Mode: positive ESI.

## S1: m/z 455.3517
[437.342 ... 100 (C30H45O2+ (loss of H2O)) | 455.352 ... 70 (C30H47O3+ (precursor)) | 119.085 ... 47 (C9H11+) | 295.242 ... 36 (C22H31+) | 147.117 ... 36 | 189.162 ... 36 (C14H21+) | 109.102 ... 32 (C8H13+) | 187.147 ... 29 (C14H19+) | 159.117 ... 29 (C12H15+) | 438.344 ... 28 | 201.165 ... 27 | 111.082 ... 27 | 161.131 ... 25 | 133.100 ... 25]
Annotation: Ion formula C30H47O3+; adduct and structure open. It comes off at 8.9 min.

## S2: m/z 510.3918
[510.394 ... 100 (C26H57NO6P+ (precursor)) | 104.107 ... 62 (C5H14NO+) | 184.073 ... 23 (C5H15NO4P+) | 124.999 ... 15 (C2H6O4P+) | 86.096 ... 8 (C5H12N+) | 508.381 ... 5 | 185.079 ... 3 | 166.062 ... 2 (C5H13NO3P+)]
Annotation: [M+H]+ of C26H56NO6P. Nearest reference: LPC O-18:0; the fit is partial. It comes off at 8.9 min.

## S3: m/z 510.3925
[510.393 ... 100 (C26H57NO6P+ (precursor)) | 104.107 ... 50 (C5H14NO+) | 184.073 ... 19 (C5H15NO4P+) | 508.378 ... 12 | 124.999 ... 10 (C2H6O4P+) | 105.109 ... 4 | 86.096 ... 4 (C5H12N+)]
Annotation: [M+H]+ of LPC O-18:0, C26H56NO6P; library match, given at the level the spectrum supports. It comes off at 8.9 min.

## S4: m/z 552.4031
[184.073 ... 100 (C5H15NO4P+) | 550.391 ... 56 | 552.399 ... 48 (C28H59NO7P+ (precursor)) | 104.106 ... 29 (C5H14NO+) | 124.997 ... 8 | 473.356 ... 7 | 185.076 ... 7 | 95.010 ... 5 | 533.387 ... 5 | 550.307 ... 5 | 532.372 ... 5 | 452.209 ... 5 | 205.156 ... 5 | 538.995 ... 4]
Annotation: Lipid: LPC 20:0 (C28H58NO7P, [M+H]+). It comes off at 9.0 min.

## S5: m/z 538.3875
[184.072 ... 100 (C5H15NO4P+) | 538.389 ... 44 (C27H57NO7P+ (precursor)) | 124.999 ... 11 (C2H6O4P+) | 104.107 ... 11 (C5H14NO+) | 185.079 ... 11 | 340.316 ... 10 | 123.117 ... 5 (C9H15+) | 495.339 ... 4 | 283.252 ... 4 | 191.182 ... 4 | 86.097 ... 4 | 282.283 ... 3 | 439.754 ... 3]
Annotation: [M+H]+ of LPC 19:0, C27H56NO7P (rule-based lipid annotation). It comes off at 9.0 min.

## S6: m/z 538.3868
[184.074 ... 100 | 538.389 ... 43 (C27H57NO7P+ (precursor)) | 104.107 ... 15 (C5H14NO+) | 185.075 ... 7 | 307.158 ... 6 | 86.097 ... 6 (C5H12N+) | 340.330 ... 5 | 125.001 ... 5 | 105.109 ... 4 | 201.100 ... 4 | 282.282 ... 4 | 520.377 ... 4 | 535.344 ... 3 | 417.234 ... 3]
Annotation: lysophosphatidylcholine; LPC 19:0; C27H56NO7P; [M+H]+. It comes off at 9.0 min.

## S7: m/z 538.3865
[184.073 ... 100 (C5H15NO4P+) | 538.388 ... 63 (C27H57NO7P+ (precursor)) | 104.106 ... 11 (C5H14NO+) | 185.077 ... 10 | 282.278 ... 6 (C18H36NO+) | 86.095 ... 5 (C5H12N+) | 256.968 ... 5 | 419.303 ... 5 | 353.171 ... 4 (C15H30O7P+) | 445.325 ... 4 | 536.323 ... 4 | 199.036 ... 4 | 340.274 ... 4 | 499.154 ... 4]
Annotation: Lipid: LPC 19:0 (C27H56NO7P, [M+H]+). It comes off at 9.0 min.

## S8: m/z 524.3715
[524.372 ... 100 (C26H55NO7P+ (precursor)) | 184.073 ... 92 (C5H15NO4P+) | 104.106 ... 39 (C5H14NO+) | 521.317 ... 14 | 522.316 ... 13 | 522.376 ... 11 | 86.096 ... 9 (C5H12N+) | 124.998 ... 9 | 506.360 ... 7 (C26H53NO6P+ (loss of H2O)) | 105.110 ... 6 | 507.360 ... 5 | 185.080 ... 5 | 258.109 ... 5 (C8H21NO6P+) | 166.063 ... 4 (C5H13NO3P+)]
Annotation: lysophosphatidylcholine; LPC 18:0; C26H54NO7P; [M+H]+. It comes off at 9.1 min.

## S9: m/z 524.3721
[184.074 ... 100 (C5H15NO4P+) | 524.372 ... 79 (C26H55NO7P+ (precursor)) | 104.105 ... 39 | 522.361 ... 13 | 185.076 ... 10 | 86.097 ... 8 | 124.998 ... 8 | 522.328 ... 8 | 521.310 ... 7 | 341.300 ... 5 | 105.106 ... 3 | 507.496 ... 3 | 98.983 ... 3 | 506.372 ... 3]
Annotation: Level 3: LPC 18:0 | C26H54NO7P | [M+H]+. It comes off at 9.1 min.

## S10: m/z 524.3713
[184.072 ... 100 (C5H15NO4P+) | 524.373 ... 97 (C26H55NO7P+ (precursor)) | 104.108 ... 39 (C5H14NO+) | 522.362 ... 16 | 124.999 ... 13 (C2H6O4P+) | 521.305 ... 13 | 522.317 ... 12 | 506.362 ... 7 | 105.112 ... 7 | 341.302 ... 5 | 185.076 ... 5 | 189.986 ... 5 | 506.311 ... 4 | 507.358 ... 4]
Annotation: LPC 18:0, C26H54NO7P, [M+H]+; lysophosphatidylcholine by its class-specific fragments. It comes off at 9.1 min.

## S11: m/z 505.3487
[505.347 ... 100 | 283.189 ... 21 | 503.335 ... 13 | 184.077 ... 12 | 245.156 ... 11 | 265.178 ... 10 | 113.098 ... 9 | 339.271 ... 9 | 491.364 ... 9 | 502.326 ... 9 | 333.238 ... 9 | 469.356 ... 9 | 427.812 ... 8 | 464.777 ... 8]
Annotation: No annotation. It comes off at 9.2 min.

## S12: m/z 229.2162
[229.217 ... 100 (C14H29O2+ (precursor)) | 89.059 ... 36 | 85.102 ... 26 (C6H13+) | 103.076 ... 21 (C5H11O2+) | 83.085 ... 13 (C6H11+) | 97.101 ... 11 (C7H13+) | 97.064 ... 9 (C6H9O+) | 95.085 ... 8 (C7H11+) | 117.089 ... 8 | 87.044 ... 8 (C4H7O2+) | 115.078 ... 7 | 81.071 ... 7 (C6H9+) | 107.085 ... 6 (C8H11+) | 135.116 ... 6]
Annotation: Ion formula C14H29O2+; adduct and structure open. It comes off at 9.5 min.

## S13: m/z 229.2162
[229.216 ... 100 (C14H29O2+ (precursor)) | 89.059 ... 19 | 103.074 ... 18 | 85.100 ... 15 (C6H13+) | 117.090 ... 11 (C6H13O2+) | 83.085 ... 9 (C6H11+) | 97.101 ... 9 (C7H13+) | 95.087 ... 7 | 75.043 ... 7 | 109.100 ... 7 (C8H13+) | 131.105 ... 7 | 83.049 ... 6 (C5H7O+) | 97.065 ... 6 (C6H9O+) | 125.095 ... 6 (C8H13O+)]
Annotation: Ion formula C14H29O2+; adduct and structure open. It comes off at 9.5 min.

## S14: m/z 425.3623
[389.342 ... 100 (C26H45O2+ (loss of 2 H2O)) | 407.351 ... 46 (C26H47O3+ (loss of H2O)) | 390.346 ... 33 | 121.100 ... 21 | 139.112 ... 14 (C9H15O+) | 391.346 ... 12 | 408.351 ... 10 | 135.117 ... 9 (C10H15+) | 363.319 ... 9 | 361.342 ... 8 | 409.339 ... 8 | 263.245 ... 7 | 107.086 ... 7 | 423.229 ... 7]
Annotation: Ion formula C26H49O4+; adduct and structure open. It comes off at 9.5 min.

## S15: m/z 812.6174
[184.073 ... 100 (C5H15NO4P+) | 812.617 ... 22 (C46H87NO8P+ (precursor)) | 124.999 ... 7 (C2H6O4P+) | 185.077 ... 7 | 810.604 ... 4]
Annotation: Lipid: PC 38:3 (C46H86NO8P, [M+H]+). It comes off at 9.5 min.

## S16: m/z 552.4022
[552.401 ... 100 (C28H59NO7P+ (precursor)) | 184.073 ... 76 (C5H15NO4P+) | 104.106 ... 34 | 509.275 ... 18 | 125.000 ... 8 (C2H6O4P+) | 534.390 ... 6 (C28H57NO6P+ (loss of H2O)) | 185.077 ... 6 | 86.095 ... 6 | 510.279 ... 6 | 489.302 ... 4 | 376.171 ... 3 | 321.111 ... 3 | 377.177 ... 2]
Annotation: Lipid: LPC 20:0 (C28H58NO7P, [M+H]+). It comes off at 9.6 min.

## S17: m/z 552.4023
[184.073 ... 100 (C5H15NO4P+) | 552.402 ... 87 (C28H59NO7P+ (precursor)) | 104.107 ... 31 (C5H14NO+) | 509.277 ... 12 | 185.075 ... 11 | 124.999 ... 6 (C2H6O4P+) | 510.281 ... 5 | 534.399 ... 5 | 86.096 ... 4 (C5H12N+) | 369.329 ... 3 | 340.323 ... 3 | 489.310 ... 3]
Annotation: Level 3: LPC 20:0 | C28H58NO7P | [M+H]+. It comes off at 9.6 min.

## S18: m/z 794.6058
[184.073 ... 100 (C5H15NO4P+) | 794.602 ... 19 (C46H85NO7P+ (precursor)) | 185.076 ... 11 | 125.001 ... 8 | 86.097 ... 5 (C5H12N+) | 792.519 ... 4 | 792.581 ... 4]
Annotation: Level 3: PC O-38:5 | C46H84NO7P | [M+H]+. It comes off at 9.7 min.

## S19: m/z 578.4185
[184.073 ... 100 (C5H15NO4P+) | 578.418 ... 74 (C30H61NO7P+ (precursor)) | 104.107 ... 41 (C5H14NO+) | 575.396 ... 18 | 509.276 ... 13 | 185.075 ... 9 | 125.000 ... 8 (C2H6O4P+) | 560.405 ... 8 (C30H59NO6P+ (loss of H2O)) | 86.095 ... 7 | 576.396 ... 7 | 339.250 ... 4 | 258.108 ... 4 | 395.356 ... 4 | 478.326 ... 4]
Annotation: Fragments are those of a lysophosphatidylcholine. Mass fits LPC 22:1, C30H60NO7P, as [M+H]+. It comes off at 9.8 min.

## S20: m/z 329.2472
[329.248 ... 100 (C22H33O2+ (precursor)) | 133.101 ... 16 (C10H13+) | 147.117 ... 12 (C11H15+) | 81.068 ... 12 | 161.133 ... 11 (C12H17+) | 131.085 ... 10 (C10H11+) | 93.069 ... 9 (C7H9+) | 159.116 ... 8 (C12H15+) | 119.084 ... 8 | 135.117 ... 8 (C10H15+) | 175.149 ... 8 | 145.100 ... 8 (C11H13+) | 121.099 ... 8 | 117.070 ... 7 (C9H9+)]
Annotation: Ion formula C22H33O2+; adduct and structure open. It comes off at 9.9 min.

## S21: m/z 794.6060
[184.072 ... 100 (C5H15NO4P+) | 794.604 ... 18 (C46H85NO7P+ (precursor)) | 124.999 ... 9 (C2H6O4P+) | 185.078 ... 8 | 86.095 ... 6 (C5H12N+)]
Annotation: [M+H]+ of PC O-38:5, C46H84NO7P (rule-based lipid annotation). It comes off at 9.9 min.

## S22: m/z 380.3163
[116.070 ... 100 (C5H10NO2+) | 380.315 ... 94 (C23H42NO3+ (precursor)) | 184.075 ... 28 | 185.074 ... 13 | 337.164 ... 12 | 227.143 ... 10 | 339.172 ... 10 | 217.878 ... 9 | 293.118 ... 9 | 363.922 ... 9 | 366.196 ... 9 | 378.767 ... 9 | 151.147 ... 9 | 188.150 ... 8]
Annotation: Ion formula C23H42NO3+; adduct and structure open. It comes off at 10.2 min.

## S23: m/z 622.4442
[184.073 ... 100 (C5H15NO4P+) | 622.444 ... 34 (C32H65NO8P+ (precursor)) | 185.077 ... 6 | 125.000 ... 5 (C2H6O4P+)]
Annotation: Level 3: PC 24:0 | C32H64NO8P | [M+H]+. It comes off at 10.4 min.

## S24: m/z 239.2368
[95.085 ... 100 (C7H11+) | 85.101 ... 78 (C6H13+) | 81.069 ... 42 (C6H9+) | 109.101 ... 41 (C8H13+) | 83.084 ... 31 (C6H11+) | 97.102 ... 16 (C7H13+) | 96.089 ... 15 | 239.239 ... 14 (C16H31O+ (precursor)) | 137.132 ... 11 (C10H17+) | 123.120 ... 10 | 99.116 ... 9 (C7H15+) | 111.116 ... 9 (C8H15+) | 86.104 ... 7 | 115.961 ... 7]
Annotation: Ion formula C16H31O+; adduct and structure open. Class: Fatty Acyls. It comes off at 10.5 min.

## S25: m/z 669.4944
[669.495 ... 100 (C35H71N2NaO6P+ (precursor)) | 486.429 ... 40 | 610.422 ... 26 | 487.432 ... 14 | 146.981 ... 14 (C2H5NaO4P+) | 611.425 ... 9 | 86.096 ... 6 (C5H12N+) | 184.072 ... 3 | 446.436 ... 3 | 488.433 ... 3 | 252.233 ... 2 | 464.449 ... 2 | 447.441 ... 1 | 612.426 ... 1]
Annotation: C35H71N2NaO6P+; most likely C35H71N2O6P as [M+Na]+. No structure assigned. It comes off at 10.5 min.

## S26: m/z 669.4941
[669.495 ... 100 (C35H71N2NaO6P+ (precursor)) | 486.428 ... 80 | 610.423 ... 25 | 487.431 ... 24 | 146.981 ... 24 (C2H5NaO4P+) | 611.424 ... 11 | 86.096 ... 8 (C5H12N+) | 184.073 ... 6 | 488.437 ... 5 | 612.433 ... 4 (C32H64NNaO6P+ (loss of C3H7N)) | 446.442 ... 4 | 224.203 ... 4 | 464.451 ... 3 | 447.436 ... 3]
Annotation: C35H71N2NaO6P+; most likely C35H71N2O6P as [M+Na]+. No structure assigned. It comes off at 10.5 min.

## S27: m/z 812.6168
[184.073 ... 100 (C5H15NO4P+) | 812.617 ... 19 (C46H87NO8P+ (precursor)) | 124.999 ... 6 (C2H6O4P+) | 185.076 ... 5 | 810.599 ... 4]
Annotation: phosphatidylcholine; PC 38:3; C46H86NO8P; [M+H]+. It comes off at 10.6 min.

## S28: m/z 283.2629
[247.242 ... 100 (C18H31+ (loss of 2 H2O)) | 265.254 ... 84 | 97.101 ... 53 (C7H13+) | 85.101 ... 47 (C6H13+) | 135.116 ... 39 (C10H15+) | 149.132 ... 37 (C11H17+) | 83.085 ... 34 (C6H11+) | 109.101 ... 33 (C8H13+) | 95.085 ... 32 (C7H11+) | 163.148 ... 31 | 167.143 ... 31 (C11H19O+) | 139.111 ... 29 (C9H15O+) | 111.080 ... 26 (C7H11O+) | 121.101 ... 26 (C9H13+)]
Annotation: Ion formula C18H35O2+; adduct and structure open. It comes off at 10.7 min.

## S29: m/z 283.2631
[247.242 ... 100 (C18H31+ (loss of 2 H2O)) | 265.254 ... 79 | 83.085 ... 52 (C6H11+) | 139.112 ... 51 | 95.086 ... 49 (C7H11+) | 149.132 ... 46 (C11H17+) | 97.101 ... 46 (C7H13+) | 121.101 ... 42 (C9H13+) | 85.100 ... 39 | 153.126 ... 39 | 135.117 ... 36 (C10H15+) | 167.143 ... 34 (C11H19O+) | 97.065 ... 33 (C6H9O+) | 163.148 ... 32]
Annotation: Ion formula C18H35O2+; adduct and structure open. It comes off at 10.7 min.

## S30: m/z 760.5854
[184.073 ... 100 (C5H15NO4P+) | 760.585 ... 29 (C42H83NO8P+ (precursor)) | 758.570 ... 6 | 125.000 ... 5 (C2H6O4P+) | 185.076 ... 5]
Annotation: Fragments are those of a phosphatidylcholine. Mass fits PC 34:1, C42H82NO8P, as [M+H]+. It comes off at 11.3 min.

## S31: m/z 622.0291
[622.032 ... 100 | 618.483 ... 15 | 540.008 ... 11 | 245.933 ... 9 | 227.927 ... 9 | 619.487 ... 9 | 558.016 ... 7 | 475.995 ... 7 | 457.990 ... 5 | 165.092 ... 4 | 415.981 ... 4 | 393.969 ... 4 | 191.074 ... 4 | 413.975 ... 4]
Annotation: No confident match or formula. It comes off at 11.3 min.

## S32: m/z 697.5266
[697.526 ... 100 (C37H75N2NaO6P+ (precursor)) | 514.459 ... 42 | 638.453 ... 24 (C34H66NNaO6P+ (loss of C3H9N)) | 146.982 ... 19 (C2H5NaO4P+) | 184.073 ... 17 | 515.463 ... 14 | 639.459 ... 9 | 492.479 ... 5 | 280.262 ... 4 (C18H34NO+) | 86.095 ... 4 (C5H12N+) | 474.457 ... 3 | 655.418 ... 3 | 675.541 ... 2 | 686.996 ... 2]
Annotation: C37H75N2NaO6P+; most likely C37H75N2O6P as [M+Na]+. No structure assigned. It comes off at 11.5 min.

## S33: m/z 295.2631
[263.237 ... 100 (C18H31O+ (loss of CH4O)) | 245.227 ... 98 (C18H29+ (loss of CH6O2)) | 83.085 ... 67 (C6H11+) | 95.085 ... 51 (C7H11+) | 81.070 ... 33 (C6H9+) | 123.116 ... 33 (C9H15+) | 97.101 ... 31 (C7H13+) | 149.133 ... 29 (C11H17+) | 109.100 ... 28 (C8H13+) | 121.099 ... 28 | 295.265 ... 25 (C19H35O2+ (precursor)) | 147.117 ... 24 (C11H15+) | 135.117 ... 23 (C10H15+) | 189.165 ... 20]
Annotation: Ion formula C19H35O2+; adduct and structure open. Class: Fatty Acyls. It comes off at 11.5 min.

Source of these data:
Organism: Homo sapiens
MS platform: maXis 4G
Preparation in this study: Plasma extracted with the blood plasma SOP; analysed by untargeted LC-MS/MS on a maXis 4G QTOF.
Clinical group: healthy
Material: blood plasma
Project: Nobel twin study blood plasma
Repository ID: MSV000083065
